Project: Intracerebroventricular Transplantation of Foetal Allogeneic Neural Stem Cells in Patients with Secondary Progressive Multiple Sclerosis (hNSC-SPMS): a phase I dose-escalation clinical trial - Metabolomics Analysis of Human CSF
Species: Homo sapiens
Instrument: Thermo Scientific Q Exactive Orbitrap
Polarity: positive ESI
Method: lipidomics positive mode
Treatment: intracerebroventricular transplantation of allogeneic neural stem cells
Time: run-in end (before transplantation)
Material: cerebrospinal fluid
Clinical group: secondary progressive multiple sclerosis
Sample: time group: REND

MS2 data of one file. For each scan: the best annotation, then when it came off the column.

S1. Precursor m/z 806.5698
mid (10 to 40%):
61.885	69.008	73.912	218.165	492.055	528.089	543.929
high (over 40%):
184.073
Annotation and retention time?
Level 3: PC 38:6 | C46H80NO8P | [M+H]+. Only the total of carbons and double bonds is known. tR 3.0 min.
Peak formulas, by exact mass: 184.073 = C5H15NO4P+

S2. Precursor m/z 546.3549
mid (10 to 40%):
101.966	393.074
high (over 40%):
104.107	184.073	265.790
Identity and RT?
LPC 20:3, C28H52NO7P, [M+H]+; lysophosphatidylcholine by its class-specific fragments. Double-bond position and branching are not determined. tR 1.4 min.
Peak formulas, by exact mass: 184.073 = C5H15NO4P+ | 104.107 = C5H14NO+

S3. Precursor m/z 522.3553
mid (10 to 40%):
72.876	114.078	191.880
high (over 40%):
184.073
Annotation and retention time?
The ion is C26H53NO7P+. tR 1.4 min.
Peak formulas, by exact mass: 184.073 = C5H15NO4P+

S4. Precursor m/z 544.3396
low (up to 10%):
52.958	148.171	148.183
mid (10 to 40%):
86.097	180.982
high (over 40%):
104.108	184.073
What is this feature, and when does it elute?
[M+H]+ of LPC 20:4, C28H50NO7P (rule-based lipid annotation). tR 1.2 min.
Peak formulas, by exact mass: 184.073 = C5H15NO4P+ | 104.108 = C5H14NO+ | 86.097 = C5H12N+

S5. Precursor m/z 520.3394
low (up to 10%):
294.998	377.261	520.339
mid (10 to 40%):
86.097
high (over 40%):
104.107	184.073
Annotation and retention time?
Fragments are those of a lysophosphatidylcholine. Mass fits LPC 18:2, C26H50NO7P, as [M+H]+. tR 1.7 min.
Peak formulas, by exact mass: 520.339 = C26H51NO7P+ precursor | 184.073 = C5H15NO4P+ | 104.107 = C5H14NO+ | 86.097 = C5H12N+

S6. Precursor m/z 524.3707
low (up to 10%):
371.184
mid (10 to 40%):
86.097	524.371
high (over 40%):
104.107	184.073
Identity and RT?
Level 3: LPC 18:0 | C26H54NO7P | [M+H]+. The spectrum gives chain length, not branching or attachment site. tR 1.7 min.
Peak formulas, by exact mass: 524.371 = C26H55NO7P+ precursor | 184.073 = C5H15NO4P+ | 104.107 = C5H14NO+ | 86.097 = C5H12N+

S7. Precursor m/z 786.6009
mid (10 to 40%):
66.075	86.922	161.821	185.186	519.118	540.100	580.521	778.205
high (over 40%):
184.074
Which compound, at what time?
phosphatidylcholine; PC 36:2; C44H84NO8P; [M+H]+. tR 2.8 min.
Peak formulas, by exact mass: 184.074 = C5H15NO4P+
